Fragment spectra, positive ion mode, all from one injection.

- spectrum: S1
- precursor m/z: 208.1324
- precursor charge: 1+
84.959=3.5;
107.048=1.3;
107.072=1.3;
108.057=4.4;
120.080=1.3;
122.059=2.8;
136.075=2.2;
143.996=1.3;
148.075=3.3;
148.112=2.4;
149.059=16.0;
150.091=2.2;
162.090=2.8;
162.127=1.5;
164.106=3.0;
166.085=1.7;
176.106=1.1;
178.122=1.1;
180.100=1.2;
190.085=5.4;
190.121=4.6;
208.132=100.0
Composition C12H18NO2+; not identified further. Confidence 0.98. Retention time: 39 s.
Assigned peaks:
- 107.048 = C7H7O+
- 108.057 = C7H8O+•
- 120.080 = C8H10N+ (C4H8O2 lost)
- 122.059 = C7H8NO+ (C5H10O lost)
- 136.075 = C8H10NO+ (C4H8O lost)
- 148.075 = C9H10NO+ (C3H8O lost)
- 148.112 = C10H14N+ (C2H4O2 lost)
- 149.059 = C9H9O2+ (C3H9N lost)
- 150.091 = C9H12NO+ (C3H6O lost)
- 162.090 = C10H12NO+ (C2H6O lost)
- 162.127 = C11H16N+ (CH2O2 lost)
- 164.106 = C10H14NO+ (C2H4O lost)
- 166.085 = C9H12NO2+ (C3H6 lost)
- 176.106 = C11H14NO+ (CH4O lost)
- 178.122 = C11H16NO+ (CH2O lost)
- 180.100 = C10H14NO2+ (C2H4 lost)
- 190.121 = C12H16NO+ (H2O lost)
- 208.132 = C12H18NO2+ (precursor)

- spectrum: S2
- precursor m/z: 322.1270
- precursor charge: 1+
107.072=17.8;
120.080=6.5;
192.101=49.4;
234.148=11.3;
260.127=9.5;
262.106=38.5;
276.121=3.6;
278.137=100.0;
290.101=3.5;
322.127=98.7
Composition C16H20NO6+; not identified further. Confidence 0.99. Retention time: 41 s.
Assigned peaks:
- 107.072 = C7H9N+•
- 120.080 = C8H10N+
- 192.101 = C11H14NO2+
- 234.148 = C14H20NO2+ (C2O4 lost)
- 260.127 = C15H18NO3+ (CH2O3 lost)
- 262.106 = C14H16NO4+ (C2H4O2 lost)
- 278.137 = C15H20NO4+ (CO2 lost)
- 322.127 = C16H20NO6+ (precursor)

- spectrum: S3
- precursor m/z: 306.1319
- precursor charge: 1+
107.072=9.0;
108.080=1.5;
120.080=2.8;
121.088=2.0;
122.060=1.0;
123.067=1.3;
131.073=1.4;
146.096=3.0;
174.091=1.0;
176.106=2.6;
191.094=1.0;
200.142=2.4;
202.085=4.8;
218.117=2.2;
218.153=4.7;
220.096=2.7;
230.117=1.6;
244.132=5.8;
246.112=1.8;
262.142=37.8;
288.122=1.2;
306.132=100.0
Ion formula probably C16H20NO5+. Confidence 0.77. Retention time: 41 s.
Assigned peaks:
- 107.072 = C7H9N+•
- 108.080 = C7H10N+
- 120.080 = C8H10N+
- 146.096 = C10H12N+
- 176.106 = C11H14NO+
- 200.142 = C14H18N+
- 202.085 = C12H12NO2+
- 218.117 = C13H16NO2+ (C3H4O3 lost)
- 218.153 = C14H20NO+ (C2O4 lost)
- 220.096 = C12H14NO3+ (C4H6O2 lost)
- 230.117 = C14H16NO2+ (C2H4O3 lost)
- 244.132 = C15H18NO2+ (CH2O3 lost)
- 246.112 = C14H16NO3+ (C2H4O2 lost)
- 262.142 = C15H20NO3+ (CO2 lost)
- 306.132 = C16H20NO5+ (precursor)

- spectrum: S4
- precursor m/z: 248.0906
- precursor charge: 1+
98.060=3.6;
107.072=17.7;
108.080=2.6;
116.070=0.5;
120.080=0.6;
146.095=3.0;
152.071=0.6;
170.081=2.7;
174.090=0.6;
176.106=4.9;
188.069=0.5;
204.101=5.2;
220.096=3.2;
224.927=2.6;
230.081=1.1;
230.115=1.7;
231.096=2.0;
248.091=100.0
Composition C13H14NO4+; not identified further. Confidence 0.93. Retention time: 43 s.
Assigned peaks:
- 98.060 = C5H8NO+
- 107.072 = C7H9N+•
- 108.080 = C7H10N+
- 146.095 = C10H12N+
- 176.106 = C11H14NO+ (C2O3 lost)
- 204.101 = C12H14NO2+ (CO2 lost)
- 220.096 = C12H14NO3+ (CO lost)
- 230.081 = C13H12NO3+ (H2O lost)
- 248.091 = C13H14NO4+ (precursor)

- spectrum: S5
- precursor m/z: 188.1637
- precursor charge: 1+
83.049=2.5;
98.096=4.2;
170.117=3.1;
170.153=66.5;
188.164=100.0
Ion C10H22NO2+, likely [M+H]+ of C10H21NO2; structure open. Confidence 0.70. Retention time: 52 s.
Assigned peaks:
- 98.096 = C6H12N+ (C4H10O2 lost)
- 170.153 = C10H20NO+ (H2O lost)
- 188.164 = C10H22NO2+ (precursor)

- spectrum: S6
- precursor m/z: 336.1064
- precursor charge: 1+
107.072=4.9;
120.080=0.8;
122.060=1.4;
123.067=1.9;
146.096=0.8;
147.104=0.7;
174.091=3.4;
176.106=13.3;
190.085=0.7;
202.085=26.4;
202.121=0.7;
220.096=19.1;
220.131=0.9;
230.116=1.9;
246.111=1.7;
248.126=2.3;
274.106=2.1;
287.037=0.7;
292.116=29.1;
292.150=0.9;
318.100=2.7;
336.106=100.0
Ion formula probably C16H18NO7+. Confidence 0.80. Retention time: 53 s.
Assigned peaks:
- 107.072 = C7H9N+•
- 122.060 = C7H8NO+
- 174.091 = C11H12NO+
- 176.106 = C11H14NO+
- 202.085 = C12H12NO2+
- 220.096 = C12H14NO3+
- 230.116 = C14H16NO2+
- 246.111 = C14H16NO3+ (C2H2O4 lost)
- 248.126 = C14H18NO3+ (C2O4 lost)
- 274.106 = C15H16NO4+ (CH2O3 lost)
- 292.116 = C15H18NO5+ (CO2 lost)
- 336.106 = C16H18NO7+ (precursor)

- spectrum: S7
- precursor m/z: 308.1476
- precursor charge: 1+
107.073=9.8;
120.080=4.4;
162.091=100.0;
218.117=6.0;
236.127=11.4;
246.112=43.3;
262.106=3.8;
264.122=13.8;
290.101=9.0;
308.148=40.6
Ion formula probably C16H22NO5+. Confidence 0.79. Retention time: 54 s.
Assigned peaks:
- 120.080 = C8H10N+
- 162.091 = C10H12NO+
- 218.117 = C13H16NO2+ (C3H6O3 lost)
- 236.127 = C13H18NO3+ (C3H4O2 lost)
- 246.112 = C14H16NO3+ (C2H6O2 lost)
- 264.122 = C14H18NO4+ (C2H4O lost)
- 308.148 = C16H22NO5+ (precursor)
Chance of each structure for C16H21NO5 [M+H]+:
- COc1ccc2c(c1)CCN(C(=O)OC(C)(C)C)C2C(=O)O, p=0.11
- none of these, p=0.89

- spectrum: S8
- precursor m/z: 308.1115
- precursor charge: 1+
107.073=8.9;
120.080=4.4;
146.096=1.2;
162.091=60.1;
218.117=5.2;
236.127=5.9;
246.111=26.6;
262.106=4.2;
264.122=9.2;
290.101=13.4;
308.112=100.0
Ion C15H18NO6+, likely [M+H]+ of C15H17NO6; structure open. Confidence 0.86. Retention time: 55 s.
Assigned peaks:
- 107.073 = C7H9N+•
- 120.080 = C8H10N+
- 162.091 = C10H12NO+
- 218.117 = C13H16NO2+ (C2H2O4 lost)
- 236.127 = C13H18NO3+ (C2O3 lost)
- 246.111 = C14H16NO3+ (CH2O3 lost)
- 262.106 = C14H16NO4+ (CH2O2 lost)
- 264.122 = C14H18NO4+ (CO2 lost)
- 290.101 = C15H16NO5+ (H2O lost)
- 308.112 = C15H18NO6+ (precursor)
Chance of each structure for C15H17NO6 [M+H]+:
- CCC1(O)C(=O)OCc2c1cc1n(c2=O)CCC12OCCO2, p=0.39
- none of these, p=0.61

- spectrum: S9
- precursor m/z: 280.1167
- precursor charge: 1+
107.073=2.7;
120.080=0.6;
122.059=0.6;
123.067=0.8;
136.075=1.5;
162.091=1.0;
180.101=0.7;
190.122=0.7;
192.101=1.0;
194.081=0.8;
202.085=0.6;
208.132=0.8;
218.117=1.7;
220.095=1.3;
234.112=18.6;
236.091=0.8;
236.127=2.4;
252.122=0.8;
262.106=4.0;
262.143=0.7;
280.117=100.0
Composition C14H18NO5+; not identified further. Confidence 0.99. Retention time: 56 s.
Assigned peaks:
- 107.073 = C7H9N+•
- 136.075 = C8H10NO+
- 162.091 = C10H12NO+
- 192.101 = C11H14NO2+ (C3H4O3 lost)
- 194.081 = C10H12NO3+ (C4H6O2 lost)
- 208.132 = C12H18NO2+ (C2O3 lost)
- 218.117 = C13H16NO2+ (CH2O3 lost)
- 220.095 = C12H14NO3+ (C2H4O2 lost)
- 234.112 = C13H16NO3+ (CH2O2 lost)
- 236.091 = C12H14NO4+ (C2H4O lost)
- 236.127 = C13H18NO3+ (CO2 lost)
- 252.122 = C13H18NO4+ (CO lost)
- 262.106 = C14H16NO4+ (H2O lost)
- 280.117 = C14H18NO5+ (precursor)

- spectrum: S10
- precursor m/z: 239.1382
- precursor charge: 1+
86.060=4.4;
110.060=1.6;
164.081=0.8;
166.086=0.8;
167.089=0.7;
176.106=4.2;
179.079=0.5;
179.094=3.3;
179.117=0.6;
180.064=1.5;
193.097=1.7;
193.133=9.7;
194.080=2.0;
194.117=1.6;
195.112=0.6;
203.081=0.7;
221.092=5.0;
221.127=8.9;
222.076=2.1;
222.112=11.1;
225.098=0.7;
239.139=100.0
Composition C12H19N2O3+; not identified further. Confidence 0.97. Retention time: 57 s.
Assigned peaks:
- 86.060 = C4H8NO+
- 110.060 = C6H8NO+
- 166.086 = C9H12NO2+ (C3H7NO lost)
- 176.106 = C11H14NO+ (CH5NO2 lost)
- 179.094 = C10H13NO2+•
- 179.117 = C10H15N2O+ (C2H4O2 lost)
- 180.064 = C9H10NO3+ (C3H9N lost)
- 193.097 = C10H13N2O2+ (C2H6O lost)
- 193.133 = C11H17N2O+ (CH2O2 lost)
- 194.080 = C10H12NO3+ (C2H7N lost)
- 194.117 = C11H16NO2+ (CH3NO lost)
- 195.112 = C10H15N2O2+ (C2H4O lost)
- 221.127 = C12H17N2O2+ (H2O lost)
- 222.112 = C12H16NO3+ (NH3 lost)
- 239.139 = C12H19N2O3+ (precursor)
Chance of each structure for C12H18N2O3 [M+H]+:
- NCCCNC(Cc1ccc(O)cc1)C(=O)O, p=0.20
- none of these, p=0.80

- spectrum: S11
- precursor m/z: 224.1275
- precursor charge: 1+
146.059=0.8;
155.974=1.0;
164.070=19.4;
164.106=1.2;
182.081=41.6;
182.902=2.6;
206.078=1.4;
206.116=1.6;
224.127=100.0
Composition C12H18NO3+; not identified further. Confidence 0.99. Retention time: 57 s.
Assigned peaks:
- 164.070 = C9H10NO2+ (C3H8O lost)
- 182.081 = C9H12NO3+ (C3H6 lost)
- 224.127 = C12H18NO3+ (precursor)

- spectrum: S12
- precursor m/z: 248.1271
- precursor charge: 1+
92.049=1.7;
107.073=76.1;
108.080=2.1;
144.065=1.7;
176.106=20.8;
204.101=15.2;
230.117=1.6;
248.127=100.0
Composition C14H18NO3+; not identified further. Confidence 0.99. Retention time: 59 s.
Assigned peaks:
- 107.073 = C7H9N+•
- 176.106 = C11H14NO+ (C3H4O2 lost)
- 204.101 = C12H14NO2+ (C2H4O lost)
- 248.127 = C14H18NO3+ (precursor)

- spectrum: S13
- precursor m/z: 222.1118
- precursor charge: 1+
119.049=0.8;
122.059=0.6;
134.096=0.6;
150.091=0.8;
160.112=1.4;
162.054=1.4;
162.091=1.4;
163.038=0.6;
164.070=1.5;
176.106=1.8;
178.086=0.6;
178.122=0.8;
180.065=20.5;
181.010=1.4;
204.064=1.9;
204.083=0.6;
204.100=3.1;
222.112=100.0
Composition C12H16NO3+; not identified further. Confidence 0.98. Retention time: 60 s.
Assigned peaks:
- 160.112 = C11H14N+ (CH2O3 lost)
- 162.054 = C9H8NO2+ (C3H8O lost)
- 162.091 = C10H12NO+ (C2H4O2 lost)
- 164.070 = C9H10NO2+ (C3H6O lost)
- 176.106 = C11H14NO+ (CH2O2 lost)
- 180.065 = C9H10NO3+ (C3H6 lost)
- 222.112 = C12H16NO3+ (precursor)

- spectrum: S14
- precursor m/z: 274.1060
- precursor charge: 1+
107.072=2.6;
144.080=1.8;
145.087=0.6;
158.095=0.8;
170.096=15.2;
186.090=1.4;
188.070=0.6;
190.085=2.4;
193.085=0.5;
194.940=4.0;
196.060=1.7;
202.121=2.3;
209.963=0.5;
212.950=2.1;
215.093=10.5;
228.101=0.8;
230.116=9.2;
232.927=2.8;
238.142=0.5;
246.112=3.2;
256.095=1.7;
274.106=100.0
Ion C15H16NO4+, likely [M+H]+ of C15H15NO4; structure open. Confidence 0.83. Retention time: 64 s.
Assigned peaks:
- 107.072 = C7H9N+•
- 144.080 = C10H10N+
- 158.095 = C11H12N+
- 170.096 = C12H12N+
- 186.090 = C12H12NO+ (C3H4O3 lost)
- 190.085 = C11H12NO2+ (C4H4O2 lost)
- 196.060 = C9H10NO4+ (C6H6 lost)
- 202.121 = C13H16NO+ (C2O3 lost)
- 215.093 = C13H13NO2+•
- 228.101 = C14H14NO2+ (CH2O2 lost)
- 230.116 = C14H16NO2+ (CO2 lost)
- 246.112 = C14H16NO3+ (CO lost)
- 256.095 = C15H14NO3+ (H2O lost)
- 274.106 = C15H16NO4+ (precursor)

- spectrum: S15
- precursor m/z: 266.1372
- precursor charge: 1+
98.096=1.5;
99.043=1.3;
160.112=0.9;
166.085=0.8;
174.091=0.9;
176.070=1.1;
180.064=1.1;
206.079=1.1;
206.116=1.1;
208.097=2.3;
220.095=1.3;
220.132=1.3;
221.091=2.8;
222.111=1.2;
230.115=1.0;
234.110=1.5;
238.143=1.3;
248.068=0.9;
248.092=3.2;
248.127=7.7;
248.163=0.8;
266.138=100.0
Composition C14H20NO4+; not identified further. Confidence 0.95. Retention time: 67 s.
Assigned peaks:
- 98.096 = C6H12N+
- 99.043 = C5H7O2+
- 160.112 = C11H14N+
- 166.085 = C9H12NO2+
- 174.091 = C11H12NO+ (C3H8O3 lost)
- 176.070 = C10H10NO2+ (C4H10O2 lost)
- 206.116 = C12H16NO2+ (C2H4O2 lost)
- 208.097 = C11H14NO3+ (C3H6O lost)
- 220.095 = C12H14NO3+ (C2H6O lost)
- 220.132 = C13H18NO2+ (CH2O2 lost)
- 222.111 = C12H16NO3+ (C2H4O lost)
- 238.143 = C13H20NO3+ (CO lost)
- 248.127 = C14H18NO3+ (H2O lost)
- 266.138 = C14H20NO4+ (precursor)

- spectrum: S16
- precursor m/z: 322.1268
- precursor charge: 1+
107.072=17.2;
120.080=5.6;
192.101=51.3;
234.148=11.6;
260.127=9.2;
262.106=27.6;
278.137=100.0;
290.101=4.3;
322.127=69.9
Composition C16H20NO6+; not identified further. Confidence 0.99. Retention time: 67 s.
Assigned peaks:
- 107.072 = C7H9N+•
- 120.080 = C8H10N+
- 192.101 = C11H14NO2+
- 234.148 = C14H20NO2+ (C2O4 lost)
- 260.127 = C15H18NO3+ (CH2O3 lost)
- 262.106 = C14H16NO4+ (C2H4O2 lost)
- 278.137 = C15H20NO4+ (CO2 lost)
- 290.101 = C15H16NO5+ (CH4O lost)
- 322.127 = C16H20NO6+ (precursor)

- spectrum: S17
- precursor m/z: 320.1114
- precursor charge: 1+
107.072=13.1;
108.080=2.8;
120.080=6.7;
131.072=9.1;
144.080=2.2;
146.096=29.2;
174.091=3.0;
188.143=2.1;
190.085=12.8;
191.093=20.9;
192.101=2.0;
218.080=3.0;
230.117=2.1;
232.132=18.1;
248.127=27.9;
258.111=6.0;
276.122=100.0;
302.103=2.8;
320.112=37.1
Ion formula probably C16H18NO6+. Another ion of the same compound would help confirm this. Confidence 0.76. Retention time: 67 s.
Assigned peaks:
- 107.072 = C7H9N+•
- 120.080 = C8H10N+
- 146.096 = C10H12N+
- 190.085 = C11H12NO2+
- 191.093 = C11H13NO2+•
- 232.132 = C14H18NO2+ (C2O4 lost)
- 248.127 = C14H18NO3+ (C2O3 lost)
- 258.111 = C15H16NO3+ (CH2O3 lost)
- 276.122 = C15H18NO4+ (CO2 lost)
- 320.112 = C16H18NO6+ (precursor)

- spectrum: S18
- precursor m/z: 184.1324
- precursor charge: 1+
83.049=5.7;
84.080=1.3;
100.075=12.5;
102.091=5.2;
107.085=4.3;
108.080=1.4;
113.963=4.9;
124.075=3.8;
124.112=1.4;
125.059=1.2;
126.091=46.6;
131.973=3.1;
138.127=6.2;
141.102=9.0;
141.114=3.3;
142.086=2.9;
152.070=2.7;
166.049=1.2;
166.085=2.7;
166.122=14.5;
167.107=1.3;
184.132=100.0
Composition C10H18NO2+; not identified further. Confidence 1.00. Retention time: 68 s.
Assigned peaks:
- 83.049 = C5H7O+
- 100.075 = C5H10NO+ (C5H8O lost)
- 102.091 = C5H12NO+ (C5H6O lost)
- 107.085 = C8H11+ (C2H7NO2 lost)
- 124.075 = C7H10NO+ (C3H8O lost)
- 126.091 = C7H12NO+ (C3H6O lost)
- 138.127 = C9H16N+ (CH2O2 lost)
- 142.086 = C7H12NO2+ (C3H6 lost)
- 166.122 = C10H16NO+ (H2O lost)
- 184.132 = C10H18NO2+ (precursor)

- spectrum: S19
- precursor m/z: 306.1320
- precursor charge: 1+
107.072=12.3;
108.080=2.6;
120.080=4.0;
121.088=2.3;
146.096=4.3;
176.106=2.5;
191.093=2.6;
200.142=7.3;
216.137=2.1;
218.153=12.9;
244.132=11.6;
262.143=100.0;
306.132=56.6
Ion formula probably C16H20NO5+. Confidence 0.77. Retention time: 70 s.
Assigned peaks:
- 107.072 = C7H9N+•
- 120.080 = C8H10N+
- 146.096 = C10H12N+
- 200.142 = C14H18N+
- 218.153 = C14H20NO+ (C2O4 lost)
- 244.132 = C15H18NO2+ (CH2O3 lost)
- 262.143 = C15H20NO3+ (CO2 lost)
- 306.132 = C16H20NO5+ (precursor)

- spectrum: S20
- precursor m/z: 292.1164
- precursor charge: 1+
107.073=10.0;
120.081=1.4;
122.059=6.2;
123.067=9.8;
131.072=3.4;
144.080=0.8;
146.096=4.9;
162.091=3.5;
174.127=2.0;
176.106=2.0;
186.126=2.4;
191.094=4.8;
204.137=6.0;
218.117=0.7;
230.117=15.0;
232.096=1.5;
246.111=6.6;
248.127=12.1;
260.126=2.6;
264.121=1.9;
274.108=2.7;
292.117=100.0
Composition C15H18NO5+; not identified further. Confidence 0.99. Retention time: 71 s.
Assigned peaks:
- 107.073 = C7H9N+•
- 120.081 = C8H10N+
- 122.059 = C7H8NO+
- 123.067 = C7H9NO+•
- 131.072 = C9H9N+•
- 144.080 = C10H10N+
- 146.096 = C10H12N+
- 162.091 = C10H12NO+
- 174.127 = C12H16N+
- 176.106 = C11H14NO+
- 186.126 = C13H16N+
- 191.094 = C11H13NO2+•
- 204.137 = C13H18NO+ (C2O4 lost)
- 218.117 = C13H16NO2+ (C2H2O3 lost)
- 230.117 = C14H16NO2+ (CH2O3 lost)
- 232.096 = C13H14NO3+ (C2H4O2 lost)
- 246.111 = C14H16NO3+ (CH2O2 lost)
- 248.127 = C14H18NO3+ (CO2 lost)
- 264.121 = C14H18NO4+ (CO lost)
- 292.117 = C15H18NO5+ (precursor)

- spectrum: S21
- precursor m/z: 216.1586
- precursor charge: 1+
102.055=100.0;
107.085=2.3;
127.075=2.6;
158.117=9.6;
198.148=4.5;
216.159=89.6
Ion C11H22NO3+, likely [M+H]+ of C11H21NO3; structure open. Confidence 0.83. Retention time: 73 s.
Assigned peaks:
- 102.055 = C4H8NO2+
- 158.117 = C8H16NO2+ (C3H6O lost)
- 198.148 = C11H20NO2+ (H2O lost)
- 216.159 = C11H22NO3+ (precursor)

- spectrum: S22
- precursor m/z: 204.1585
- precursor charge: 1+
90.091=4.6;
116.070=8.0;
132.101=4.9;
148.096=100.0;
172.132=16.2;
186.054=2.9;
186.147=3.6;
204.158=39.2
Composition C10H22NO3+; not identified further. Confidence 0.98. Retention time: 75 s.
Assigned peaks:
- 90.091 = C4H12NO+
- 116.070 = C5H10NO2+ (C5H12O lost)
- 132.101 = C6H14NO2+ (C4H8O lost)
- 148.096 = C6H14NO3+ (C4H8 lost)
- 172.132 = C9H18NO2+ (CH4O lost)
- 204.158 = C10H22NO3+ (precursor)

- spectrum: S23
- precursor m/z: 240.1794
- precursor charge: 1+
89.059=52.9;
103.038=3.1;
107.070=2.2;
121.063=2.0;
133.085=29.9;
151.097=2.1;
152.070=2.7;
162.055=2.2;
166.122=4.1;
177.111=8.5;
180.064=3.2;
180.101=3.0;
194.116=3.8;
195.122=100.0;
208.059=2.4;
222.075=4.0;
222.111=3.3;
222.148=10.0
Ion C10H26NO5+, likely [M+NH4]+ of C10H22O5; structure open. Class: Organooxygen compounds. Confidence 0.93. Retention time: 76 s.
Assigned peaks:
- 89.059 = C4H9O2+
- 177.111 = C8H17O4+ (C2H9NO lost)
- 195.122 = C8H19O5+ (C2H7N lost)
Chance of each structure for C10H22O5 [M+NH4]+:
- 3,6,9,12-Tetraoxatetradecan-1-ol, CCOCCOCCOCCOCCO, p=0.43
- none of these, p=0.57

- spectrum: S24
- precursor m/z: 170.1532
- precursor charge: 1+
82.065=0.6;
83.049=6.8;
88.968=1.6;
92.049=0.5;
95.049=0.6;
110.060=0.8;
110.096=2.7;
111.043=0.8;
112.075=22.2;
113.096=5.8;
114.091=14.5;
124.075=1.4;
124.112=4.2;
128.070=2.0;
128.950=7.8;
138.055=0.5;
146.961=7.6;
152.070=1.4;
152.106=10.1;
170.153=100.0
Composition C10H20NO+; not identified further. Confidence 1.00. Retention time: 77 s.
Assigned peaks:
- 83.049 = C5H7O+ (C5H13N lost)
- 110.096 = C7H12N+ (C3H8O lost)
- 112.075 = C6H10NO+ (C4H10 lost)
- 113.096 = C7H13O+ (C3H7N lost)
- 114.091 = C6H12NO+ (C4H8 lost)
- 124.112 = C8H14N+ (C2H6O lost)
- 170.153 = C10H20NO+ (precursor)

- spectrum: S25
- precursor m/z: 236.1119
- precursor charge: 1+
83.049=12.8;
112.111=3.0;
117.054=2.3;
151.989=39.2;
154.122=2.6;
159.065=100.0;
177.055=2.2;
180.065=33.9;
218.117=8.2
Composition C9H18NO6+; not identified further. Confidence 0.91. Retention time: 79 s.
Assigned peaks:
- 83.049 = C5H7O+
- 159.065 = C7H11O4+ (C2H7NO2 lost)
Chance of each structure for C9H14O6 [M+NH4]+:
- triacetin, CC(=O)OCC(COC(C)=O)OC(C)=O, p=0.44
- none of these, p=0.56

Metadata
Source given for the study: environmental samples
Instrument: Q Exactive
Extract: solid phase extraction (PPL), methanol
Material: soil dissolved organic matter
Setting: Amazon rain-forest soil
Method: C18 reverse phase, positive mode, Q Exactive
Study: Soil DOM
MassIVE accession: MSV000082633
